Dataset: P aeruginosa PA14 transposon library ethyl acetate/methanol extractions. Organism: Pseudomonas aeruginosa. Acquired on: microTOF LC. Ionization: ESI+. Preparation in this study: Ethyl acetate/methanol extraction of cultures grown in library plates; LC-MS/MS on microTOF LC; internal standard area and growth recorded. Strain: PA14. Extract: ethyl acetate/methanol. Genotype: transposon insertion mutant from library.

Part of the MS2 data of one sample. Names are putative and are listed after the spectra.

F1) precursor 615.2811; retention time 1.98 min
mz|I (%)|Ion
129.1022|12|C6H13N2O+
150.0610|11|
209.0921|14|C10H13N2O3+
240.1373|6|
247.1124|100|
248.1133|13|
351.1670|10|
358.1386|7|
369.1768|16|
615.2742|11|C26H43N6O9S+ (precursor)
F2) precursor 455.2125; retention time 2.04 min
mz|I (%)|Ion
70.0690|6|
102.0598|6|
167.0780|9|
169.1313|15|
195.0758|10|C9H11N2O3+
213.0854|15|
215.1392|100|C10H19N2O3+
216.1442|9|
245.1157|6|
338.1344|9|C15H20N3O6+
F3) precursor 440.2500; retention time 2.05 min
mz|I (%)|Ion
167.0824|39|C8H11N2O2+
183.1476|26|
195.0770|25|C9H11N2O3+
196.0599|19|
212.1028|100|C9H14N3O3+
213.0963|22|C8H13N4O3+
229.1557|26|C11H21N2O3+
230.1151|25|
310.1446|14|
327.1675|38|
F4) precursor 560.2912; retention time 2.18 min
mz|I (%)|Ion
86.0972|6|C5H12N+
169.0958|7|
185.0934|8|C8H13N2O3+
203.1049|29|
217.1190|100|C9H17N2O4+
218.1233|11|
231.0979|85|C9H15N2O5+
232.0973|10|C13H14NO3+
244.1322|7|C15H18NO2+
245.1185|15|C15H17O3+
F5) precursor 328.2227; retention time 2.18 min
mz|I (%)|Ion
70.0668|10|C4H8N+
146.0288|10|
169.1322|15|C9H17N2O+
183.1467|24|
208.1042|15|
211.1434|10|C11H19N2O2+
213.1281|12|C15H17O+
215.1393|53|C10H19N2O3+
229.1554|100|C11H21N2O3+ (loss of C5H9NO)
230.1551|10|C15H20NO+ (loss of CH10N2O3)

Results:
F1 (615.2811): C26H43N6O9S+; most likely C26H42N6O9S as [M+H]+. No structure assigned.
Possible structures for C26H42N6O9S [M+H]+ (probability): CSCCC(NC(=O)C1CCCN1C(=O)C(CCC(=O)O)NC(=O)C(CCCCN)NC(=O)C1CCC(=O)N1)C(=O)O (in silico) (0.22); other (0.78)
F2 (455.2125): C20H31N4O8+; most likely C20H30N4O8 as [M+H]+. No structure assigned. Likely class: Polypeptides.
Possible structures for C20H30N4O8 [M+H]+ (probability): CC(C)C(NC(=O)C1CCCN1C(=O)C(CCC(=O)O)NC(=O)C1CCC(=O)N1)C(=O)O (in silico) (0.22); other (0.78)
F3 (440.2500): C20H34N5O6+; most likely C20H33N5O6 as [M+H]+. No structure assigned.
Possible structures for C20H33N5O6 [M+H]+ (probability): CCC(C)C(N)C(=O)N1CCCC1C(=O)NC(CC(N)=O)C(=O)N1CCCC1C(=O)O (in silico) (0.06); CC(C)CC(N)C(=O)N1CCCC1C(=O)NC(CC(N)=O)C(=O)N1CCCC1C(=O)O (in silico) (0.06); other (0.88)
F4 (560.2912): C24H42N5O10+; most likely C24H41N5O10 as [M+H]+. No structure assigned. Likely class: Polypeptides.
Possible structures for C24H41N5O10 [M+H]+ (probability): CCC(C)C(NC(=O)C(CCC(=O)O)NC(=O)C(N)C(C)O)C(=O)N1CCCC1C(=O)NC(C(=O)O)C(C)O (in silico) (0.10); CC(C)CC(NC(=O)C(CCC(=O)O)NC(=O)C(N)C(C)O)C(=O)N1CCCC1C(=O)NC(C(=O)O)C(C)O (in silico) (0.04); other (0.86)
F5 (328.2227): C16H30N3O4+; most likely C16H29N3O4 as [M+H]+. No structure assigned.
Possible structures for C16H29N3O4 [M+H]+ (probability): CCC(C)C(NC(=O)C1CCCN1C(=O)C(N)C(C)C)C(=O)O (0.15); Diprotin B, CC(C)CC(NC(=O)C1CCCN1C(=O)C(N)C(C)C)C(=O)O (0.15); other (0.70)
